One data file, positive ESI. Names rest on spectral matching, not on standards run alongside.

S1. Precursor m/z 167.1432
strong [over 40%] at m/z 55.0552 [C4H7+], 83.0499 [C5H7O+].
medium [10 to 40%] at m/z 67.0551 [C5H7+], 69.0343 [C4H5O+], 81.0706 [C6H9+], 83.0862 [C6H11+], 107.0860 [C8H11+], 109.1016 [C8H13+], 111.0809 [C7H11O+], 121.1014 [C9H13+], 125.0963 [C8H13O+], 167.1433 [C11H19O+ precursor].
weak [up to 10%] at m/z 59.0500 [C3H7O+], 69.0707 [C5H9+], 85.0655 [C5H9O+], 93.0705 [C7H9+], 95.0861 [C7H11+], 97.1017 [C7H13+].
Best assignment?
C11H19O+; most likely C11H18O as [M+H]+. No structure assigned. Collision energy 27.5.

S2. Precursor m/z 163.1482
strong [over 40%] at m/z 89.0392, 93.0705 [C7H9+], 107.0860 [C8H11+], 117.0338, 121.1014 [C9H13+], 135.0441.
medium [10 to 40%] at m/z 55.0551 [C4H7+], 69.0707 [C5H9+], 79.0549 [C6H7+], 91.0548 [C7H7+], 95.0860 [C7H11+], 105.0702 [C8H9+], 107.0496, 119.0858 [C9H11+], 132.0809, 135.1169 [C10H15+], 145.0284, 163.1482 [C12H19+ precursor].
Identity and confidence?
Ion formula C12H19+; adduct and structure open. Collision energy 27.5.

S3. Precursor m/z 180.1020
strong [over 40%] at m/z 80.0502 [C5H6N+], 180.1020 [C10H14NO2+ precursor].
medium [10 to 40%] at m/z 98.9759, 134.0966 [C9H12N+], 138.0550 [C7H8NO2+], 152.1071 [C9H14NO+].
weak [up to 10%] at m/z 53.0395, 55.0551 [C4H7+], 59.0500 [C3H7O+], 79.0549 [C6H7+], 93.0705 [C7H9+], 94.0657, 107.0860 [C8H11+], 110.0605, 116.9863, 125.0599, 134.9967, 163.1116.
What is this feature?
Ion formula C10H14NO2+; adduct and structure open. Collision energy 27.5.

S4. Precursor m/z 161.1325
strong [over 40%] at m/z 119.0858 [C9H11+], 161.1325 [C12H17+ precursor].
medium [10 to 40%] at m/z 91.0548 [C7H7+], 105.0703 [C8H9+], 133.1012 [C10H13+].
weak [up to 10%] at m/z 55.0551 [C4H7+], 69.0707 [C5H9+], 79.0549, 81.0706, 93.0704, 107.0858, 115.0543, 117.0703 [C9H9+], 120.0888, 121.1013 [C9H13+], 131.0856 [C10H11+], 146.1090, 159.1163.
Identity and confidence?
Ion formula C12H17+; adduct and structure open. Collision energy 27.5.

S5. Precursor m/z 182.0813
strong [over 40%] at m/z 138.0551 [C7H8NO2+].
medium [10 to 40%] at m/z 65.0394 [C5H5+], 92.0501 [C6H6N+], 93.0580 [C6H7N+•], 94.0657 [C6H8N+], 96.0450 [C5H6NO+], 110.0605 [C6H8NO+], 120.0447 [C7H6NO+], 136.0758 [C8H10NO+], 182.0813 [C9H12NO3+ precursor].
weak [up to 10%] at m/z 56.9657, 68.0503 [C4H6N+], 82.0658 [C5H8N+], 86.0608 [C4H8NO+], 87.0448 [C4H7O2+], 98.9759, 108.0811 [C7H10N+], 150.0549.
Which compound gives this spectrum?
C9H12NO3+; most likely C9H11NO3 as [M+H]+. No structure assigned. Collision energy 27.5.

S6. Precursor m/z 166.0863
strong [over 40%] at m/z 80.0502 [C5H6N+], 87.0447 [C4H7O2+].
medium [10 to 40%] at m/z 166.0864 [C9H12NO2+ precursor].
weak [up to 10%] at m/z 53.0394, 81.0535, 88.0481, 120.0203, 120.0810.
Identity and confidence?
Ion formula C9H12NO2+; adduct and structure open. Collision energy 27.5.

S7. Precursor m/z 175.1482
strong [over 40%] at m/z 105.0703 [C8H9+], 119.0858 [C9H11+], 133.1013 [C10H13+], 175.1482 [C13H19+ precursor].
medium [10 to 40%] at m/z 69.0707 [C5H9+], 91.0548 [C7H7+], 115.0544, 117.0701 [C9H9+], 128.0621, 129.0700, 131.0856 [C10H11+], 132.0571, 147.0804, 147.1166 [C11H15+], 160.0520.
weak [up to 10%] at m/z 81.0706 [C6H9+], 95.0860 [C7H11+], 104.0626.
Annotation?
Ion formula C13H19+; adduct and structure open. Collision energy 27.5.

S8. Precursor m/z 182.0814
strong [over 40%] at m/z 81.0706 [C6H9+], 108.0812 [C7H10N+], 136.0758 [C8H10NO+], 164.0707 [C9H10NO2+], 182.0814 [C9H12NO3+ precursor].
medium [10 to 40%] at m/z 67.0551 [C5H7+], 79.0550 [C6H7+], 125.0599 [C7H9O2+], 126.0553 [C6H8NO2+], 126.0916 [C7H12NO+], 154.0863 [C8H12NO2+].
weak [up to 10%] at m/z 86.0242 [C3H4NO2+], 93.0581, 95.0499 [C6H7O+], 97.0652 [C6H9O+], 109.0651 [C7H9O+], 110.0603 [C6H8NO+], 138.0552 [C7H8NO2+].
Best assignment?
C9H12NO3+; most likely C9H11NO3 as [M+H]+. No structure assigned. Collision energy 27.5.

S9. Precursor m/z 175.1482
strong [over 40%] at m/z 133.1012 [C10H13+], 175.1481 [C13H19+ precursor].
medium [10 to 40%] at m/z 105.0703 [C8H9+], 119.0857 [C9H11+].
weak [up to 10%] at m/z 55.0551, 69.0707 [C5H9+], 79.0549, 81.0705 [C6H9+], 91.0548 [C7H7+], 93.0704, 95.0860, 107.0859, 117.0700, 131.0856, 134.1044, 145.1011, 147.1168 [C11H15+], 160.1247.
What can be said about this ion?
Ion formula C13H19+; adduct and structure open. Collision energy 27.5.
Possible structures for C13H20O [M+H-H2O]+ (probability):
  2,5,5-trimethyl-1,3,6,7-tetrahydronaphthalen-2-ol, CC1(O)CC=C2C(=CCCC2(C)C)C1 (0.12)
  CC1=CC2=CC(O)CC(C)(C)C2CC1 (in silico) (0.03)
  something else (0.85)

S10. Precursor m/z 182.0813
strong [over 40%] at m/z 87.0447 [C4H7O2+], 96.0449 [C5H6NO+], 108.0812 [C7H10N+], 136.0758 [C8H10NO+].
medium [10 to 40%] at m/z 68.0503 [C4H6N+], 69.0343 [C4H5O+], 80.0501 [C5H6N+], 86.0607 [C4H8NO+], 94.0657 [C6H8N+], 108.0448 [C6H6NO+], 110.0605 [C6H8NO+], 122.0604 [C7H8NO+], 154.0862 [C8H12NO2+], 164.0706 [C9H10NO2+], 182.0813 [C9H12NO3+ precursor].
weak [up to 10%] at m/z 91.0547 [C7H7+], 124.0760 [C7H10NO+], 126.0551 [C6H8NO2+].
Identity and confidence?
Ion formula C9H12NO3+; adduct and structure open. Collision energy 27.5.

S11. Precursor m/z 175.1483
strong [over 40%] at m/z 119.0858 [C9H11+], 133.1013 [C10H13+], 175.1483 [C13H19+ precursor].
medium [10 to 40%] at m/z 69.0707 [C5H9+], 105.0703 [C8H9+], 147.1169 [C11H15+].
weak [up to 10%] at m/z 55.0551 [C4H7+], 79.0549, 81.0706 [C6H9+], 83.0862 [C6H11+], 91.0548 [C7H7+], 95.0861 [C7H11+], 107.0858 [C8H11+], 117.0701 [C9H9+], 120.0889, 131.0858 [C10H11+], 145.1012 [C11H13+], 160.1250.
Identity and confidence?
Ion formula C13H19+; adduct and structure open. Collision energy 27.5.
Possible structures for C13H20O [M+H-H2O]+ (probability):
  2,5,5-trimethyl-1,3,6,7-tetrahydronaphthalen-2-ol, CC1(O)CC=C2C(=CCCC2(C)C)C1 (0.12)
  CC1=CC2=CC(O)CC(C)(C)C2CC1 (in silico) (0.03)
  something else (0.85)

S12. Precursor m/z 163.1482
strong [over 40%] at m/z 107.0859 [C8H11+], 121.1014 [C9H13+].
medium [10 to 40%] at m/z 55.0551 [C4H7+], 69.0707 [C5H9+], 79.0549 [C6H7+], 83.0862 [C6H11+], 91.0548 [C7H7+], 93.0704 [C7H9+], 105.0703 [C8H9+], 119.0858 [C9H11+], 135.1169 [C10H15+], 163.1482 [C12H19+ precursor].
weak [up to 10%] at m/z 57.0708 [C4H9+], 81.0706 [C6H9+], 89.0391, 95.0862 [C7H11+], 108.0939, 135.0442.
Best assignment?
Ion formula C12H19+; adduct and structure open. Collision energy 27.5.

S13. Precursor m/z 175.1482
strong [over 40%] at m/z 119.0858 [C9H11+], 133.1013 [C10H13+], 175.1483 [C13H19+ precursor].
medium [10 to 40%] at m/z 69.0707 [C5H9+], 91.0548 [C7H7+], 105.0703 [C8H9+], 145.1012 [C11H13+], 147.1169 [C11H15+].
weak [up to 10%] at m/z 55.0551 [C4H7+], 79.0550 [C6H7+], 81.0706 [C6H9+], 93.0706 [C7H9+], 95.0861 [C7H11+], 107.0860 [C8H11+], 117.0705 [C9H9+], 131.0856 [C10H11+], 159.1170 [C12H15+], 160.1246 [C12H16+•].
Identity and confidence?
Ion formula C13H19+; adduct and structure open. Collision energy 27.5.
Possible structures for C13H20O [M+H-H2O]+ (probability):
  2,5,5-trimethyl-1,3,6,7-tetrahydronaphthalen-2-ol, CC1(O)CC=C2C(=CCCC2(C)C)C1 (0.12)
  CC1=CC2=CC(O)CC(C)(C)C2CC1 (in silico) (0.03)
  something else (0.85)

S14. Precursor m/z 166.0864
strong [over 40%] at m/z 80.0502 [C5H6N+], 87.0447 [C4H7O2+].
medium [10 to 40%] at m/z 166.0863 [C9H12NO2+ precursor].
weak [up to 10%] at m/z 53.0396, 81.0534, 88.0481.
What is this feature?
Ion formula C9H12NO2+; adduct and structure open. Collision energy 27.5.

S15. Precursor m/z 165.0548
strong [over 40%] at m/z 119.0495 [C8H7O+], 147.0441 [C9H7O2+].
medium [10 to 40%] at m/z 91.0549 [C7H7+].
weak [up to 10%] at m/z 65.0394 [C5H5+], 80.0502, 86.0608, 87.0448, 95.0498 [C6H7O+], 101.0088, 105.0703, 119.0196, 119.0860, 120.0527, 120.0812, 123.0444 [C7H7O2+], 142.0351, 147.0798, 148.0476.
Identity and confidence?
Level 2: p-coumaric acid | C9H8O3 | [M+H]+ | O=C(O)C=Cc1ccc(O)cc1 Ambiguous: 3-hydroxycinnamic acid (O=C(O)C=Cc1cccc(O)c1) fits too. Belongs to Phenylpropanoids and polyketides > Cinnamic acids and derivatives. Collision energy 27.5.

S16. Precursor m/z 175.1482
strong [over 40%] at m/z 105.0703 [C8H9+], 119.0858 [C9H11+], 133.1012 [C10H13+], 175.1482 [C13H19+ precursor].
medium [10 to 40%] at m/z 55.0551 [C4H7+], 69.0706 [C5H9+], 81.0706 [C6H9+], 91.0548 [C7H7+], 95.0861 [C7H11+], 107.0859 [C8H11+], 131.0856 [C10H11+], 147.1168 [C11H15+].
weak [up to 10%] at m/z 79.0549 [C6H7+], 83.0863 [C6H11+], 93.0704 [C7H9+], 117.0702 [C9H9+], 145.1013 [C11H13+], 146.1091.
Annotation?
Ion formula C13H19+; adduct and structure open. Collision energy 27.5.
Possible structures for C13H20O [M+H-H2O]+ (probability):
  2,5,5-trimethyl-1,3,6,7-tetrahydronaphthalen-2-ol, CC1(O)CC=C2C(=CCCC2(C)C)C1 (0.12)
  CC1=CC2=CC(O)CC(C)(C)C2CC1 (in silico) (0.03)
  something else (0.85)

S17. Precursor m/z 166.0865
strong [over 40%] at m/z 80.0502 [C5H6N+], 87.0447 [C4H7O2+].
medium [10 to 40%] at m/z 166.0865 [C9H12NO2+ precursor].
weak [up to 10%] at m/z 53.0395, 81.0536, 88.0481, 93.0707, 94.0658, 95.0861, 107.0860.
What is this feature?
Ion formula C9H12NO2+; adduct and structure open. Collision energy 27.5.

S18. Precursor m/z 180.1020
strong [over 40%] at m/z 80.0502 [C5H6N+], 180.1020 [C10H14NO2+ precursor].
medium [10 to 40%] at m/z 98.9759, 116.9862, 134.9965, 138.0550 [C7H8NO2+], 152.1070 [C9H14NO+].
weak [up to 10%] at m/z 53.0395, 55.0551, 56.9657, 59.0500 [C3H7O+], 94.0657, 96.0451, 109.0528, 110.0604, 124.0760 [C7H10NO+], 134.0603, 152.0709 [C8H10NO2+].
What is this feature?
Ion formula C10H14NO2+; adduct and structure open. Collision energy 27.5.

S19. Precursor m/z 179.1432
strong [over 40%] at m/z 67.0551 [C5H7+], 79.0550 [C6H7+], 81.0706 [C6H9+], 91.0548 [C7H7+], 93.0705 [C7H9+], 95.0861 [C7H11+], 179.1431 [C12H19O+ precursor].
medium [10 to 40%] at m/z 55.0552 [C4H7+], 69.0707 [C5H9+], 81.0342 [C5H5O+], 83.0499 [C5H7O+], 83.0863 [C6H11+], 97.0654 [C6H9O+], 105.0703 [C8H9+], 109.1016 [C8H13+], 119.0859 [C9H11+], 133.1015 [C10H13+], 161.1322 [C12H17+].
Annotation?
Ion formula C12H19O+; adduct and structure open. Collision energy 27.5.

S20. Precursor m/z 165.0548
strong [over 40%] at m/z 119.0494 [C8H7O+], 147.0441 [C9H7O2+].
medium [10 to 40%] at m/z 91.0548 [C7H7+].
weak [up to 10%] at m/z 65.0394 [C5H5+], 80.0503, 87.0447, 92.0583, 95.0499 [C6H7O+], 119.0197, 120.0529, 123.0444 [C7H7O2+], 142.0351, 148.0474.
Annotation?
Putatively p-coumaric acid (C9H8O3, [M+H]+): O=C(O)C=Cc1ccc(O)cc1 The spectrum does not separate it from 3-hydroxycinnamic acid (O=C(O)C=Cc1cccc(O)c1). Compound class: Cinnamic acids and derivatives. Collision energy 27.5.

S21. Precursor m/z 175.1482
strong [over 40%] at m/z 119.0858 [C9H11+], 133.1013 [C10H13+], 175.1482 [C13H19+ precursor].
medium [10 to 40%] at m/z 69.0707 [C5H9+], 105.0703 [C8H9+].
weak [up to 10%] at m/z 55.0551 [C4H7+], 79.0550, 81.0705 [C6H9+], 83.0860, 91.0548 [C7H7+], 93.0703, 95.0861 [C7H11+], 107.0859 [C8H11+], 117.0703, 131.0854 [C10H11+], 134.1045, 145.1012 [C11H13+], 147.1169 [C11H15+].
Annotation?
Ion formula C13H19+; adduct and structure open. Collision energy 27.5.
Possible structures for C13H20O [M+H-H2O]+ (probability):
  2,5,5-trimethyl-1,3,6,7-tetrahydronaphthalen-2-ol, CC1(O)CC=C2C(=CCCC2(C)C)C1 (0.12)
  CC1=CC2=CC(O)CC(C)(C)C2CC1 (in silico) (0.03)
  something else (0.85)

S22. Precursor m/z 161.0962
strong [over 40%] at m/z 161.0962 [C11H13O+ precursor].
medium [10 to 40%] at m/z 91.0548 [C7H7+], 105.0703 [C8H9+], 121.0650 [C8H9O+], 133.1013 [C10H13+], 146.0727 [C10H10O+•].
weak [up to 10%] at m/z 69.0343 [C4H5O+], 79.0547, 93.0705 [C7H9+], 107.0493 [C7H7O+], 117.0703 [C9H9+], 119.0859 [C9H11+], 128.0622 [C10H8+•], 131.0494 [C9H7O+], 131.0855 [C10H11+], 133.0652 [C9H9O+], 143.0856 [C11H11+], 145.0649 [C10H9O+].
Which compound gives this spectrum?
Ion formula C11H13O+; adduct and structure open. Collision energy 27.5.
Possible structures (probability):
  2,8-dimethyl-3,4-dihydro-2H-chromen-4-ol, Cc1cccc2c1OC(C)CC2O as [M+H-H2O]+ (0.04)
  2,6-dimethyl-2H-chromene, Cc1ccc2c(c1)C=CC(C)O2 as [M+H]+ (0.03)
  2,7-dimethyl-2H-chromene, Cc1ccc2c(c1)OC(C)C=C2 as [M+H]+ (0.03)
  Cc1ccc2c(c1)C(O)C(C)CO2 as [M+H-H2O]+ (in silico) (0.03)
  something else (0.87)

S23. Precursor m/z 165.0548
strong [over 40%] at m/z 119.0495 [C8H7O+], 147.0442 [C9H7O2+].
medium [10 to 40%] at m/z 91.0549 [C7H7+].
weak [up to 10%] at m/z 65.0394 [C5H5+], 80.0502, 81.0707, 87.0448, 92.0583, 95.0498 [C6H7O+], 95.0861, 101.0089, 119.0199, 119.0857, 120.0528, 123.0447 [C7H7O2+], 123.0807, 142.0351, 148.0477.
Annotation?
Level 2: p-coumaric acid | C9H8O3 | [M+H]+ | O=C(O)C=Cc1ccc(O)cc1 The spectrum does not separate it from 3-hydroxycinnamic acid (O=C(O)C=Cc1cccc(O)c1). Class: Phenylpropanoids and polyketides / Cinnamic acids and derivatives. Collision energy 27.5.

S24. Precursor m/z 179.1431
strong [over 40%] at m/z 67.0551 [C5H7+], 79.0549 [C6H7+], 81.0706 [C6H9+], 91.0548 [C7H7+], 93.0705 [C7H9+], 95.0861 [C7H11+], 179.1431 [C12H19O+ precursor].
medium [10 to 40%] at m/z 55.0551 [C4H7+], 69.0707 [C5H9+], 81.0342 [C5H5O+], 83.0498 [C5H7O+], 83.0862 [C6H11+], 97.0653 [C6H9O+], 105.0703 [C8H9+], 109.1016 [C8H13+], 119.0858 [C9H11+], 133.1015 [C10H13+], 161.1325 [C12H17+].
What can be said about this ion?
Ion formula C12H19O+; adduct and structure open. Collision energy 27.5.

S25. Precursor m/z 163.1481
strong [over 40%] at m/z 107.0859 [C8H11+], 121.1014 [C9H13+], 135.0441, 135.1169 [C10H15+].
medium [10 to 40%] at m/z 69.0707 [C5H9+], 79.0549 [C6H7+], 81.0705 [C6H9+], 89.0392, 91.0548 [C7H7+], 93.0704 [C7H9+], 95.0861 [C7H11+], 105.0703 [C8H9+], 117.0337, 145.0284, 163.1481 [C12H19+ precursor].
weak [up to 10%] at m/z 55.0551 [C4H7+], 83.0862 [C6H11+], 107.0495.
What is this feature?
Ion formula C12H19+; adduct and structure open. Collision energy 27.5.
Possible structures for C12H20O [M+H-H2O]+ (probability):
  1-ethyl-2-methyl-5-prop-1-en-2-ylcyclohex-2-en-1-ol, C=C(C)C1CC=C(C)C(O)(CC)C1 (0.10)
  something else (0.90)

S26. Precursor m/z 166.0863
strong [over 40%] at m/z 80.0502 [C5H6N+], 87.0447 [C4H7O2+].
medium [10 to 40%] at m/z 166.0863 [C9H12NO2+ precursor].
weak [up to 10%] at m/z 53.0394, 81.0535, 88.0481, 94.0657.
Identity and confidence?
Ion formula C9H12NO2+; adduct and structure open. Collision energy 27.5.

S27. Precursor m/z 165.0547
strong [over 40%] at m/z 119.0494 [C8H7O+], 147.0440 [C9H7O2+].
medium [10 to 40%] at m/z 80.0502, 91.0548 [C7H7+].
weak [up to 10%] at m/z 65.0394 [C5H5+], 87.0447, 95.0497 [C6H7O+], 98.0605, 101.0088, 110.0604, 119.0195, 120.0524, 120.0811, 123.0443 [C7H7O2+], 138.0913, 142.0349, 148.0476, 165.0549 [C9H9O3+ precursor].
Which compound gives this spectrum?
[M+H]+, C9H8O3, O=C(O)C=Cc1ccc(O)cc1, p-coumaric acid [level 2] The spectrum does not separate it from 3-hydroxycinnamic acid (O=C(O)C=Cc1cccc(O)c1). Class: Cinnamic acids and derivatives. Collision energy 27.5.

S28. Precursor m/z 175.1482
strong [over 40%] at m/z 105.0704 [C8H9+], 119.0859 [C9H11+], 133.1014 [C10H13+], 175.1485 [C13H19+ precursor].
medium [10 to 40%] at m/z 55.0552 [C4H7+], 69.0707 [C5H9+], 81.0706 [C6H9+], 91.0549 [C7H7+], 93.0705 [C7H9+], 95.0861 [C7H11+], 107.0860 [C8H11+], 131.0857 [C10H11+], 147.1171 [C11H15+].
weak [up to 10%] at m/z 67.0551 [C5H7+], 79.0549 [C6H7+], 83.0863 [C6H11+], 117.0700 [C9H9+], 145.1012 [C11H13+].
Identity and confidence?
Ion formula C13H19+; adduct and structure open. Collision energy 27.5.
Possible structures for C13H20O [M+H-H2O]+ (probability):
  2,5,5-trimethyl-1,3,6,7-tetrahydronaphthalen-2-ol, CC1(O)CC=C2C(=CCCC2(C)C)C1 (0.12)
  CC1=CC2=CC(O)CC(C)(C)C2CC1 (in silico) (0.03)
  something else (0.85)

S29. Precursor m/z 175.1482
strong [over 40%] at m/z 119.0858 [C9H11+], 133.1013 [C10H13+], 175.1482 [C13H19+ precursor].
medium [10 to 40%] at m/z 55.0551 [C4H7+], 69.0706 [C5H9+], 81.0705 [C6H9+], 91.0548 [C7H7+], 105.0703 [C8H9+], 147.1167 [C11H15+].
weak [up to 10%] at m/z 79.0550 [C6H7+], 83.0863 [C6H11+], 93.0704 [C7H9+], 95.0860 [C7H11+], 107.0859 [C8H11+], 117.0701 [C9H9+], 120.0881, 131.0858 [C10H11+], 145.1009 [C11H13+].
Annotation?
Ion formula C13H19+; adduct and structure open. Collision energy 27.5.
Possible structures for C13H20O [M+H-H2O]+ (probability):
  2,5,5-trimethyl-1,3,6,7-tetrahydronaphthalen-2-ol, CC1(O)CC=C2C(=CCCC2(C)C)C1 (0.12)
  CC1=CC2=CC(O)CC(C)(C)C2CC1 (in silico) (0.03)
  something else (0.85)

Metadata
Organism listed for the study: Lygodium japonicum
Mass spectrometer: Q Exactive
Project: Reference metabolome of Lygodium japonicum, several tissues, redundant spectra removed
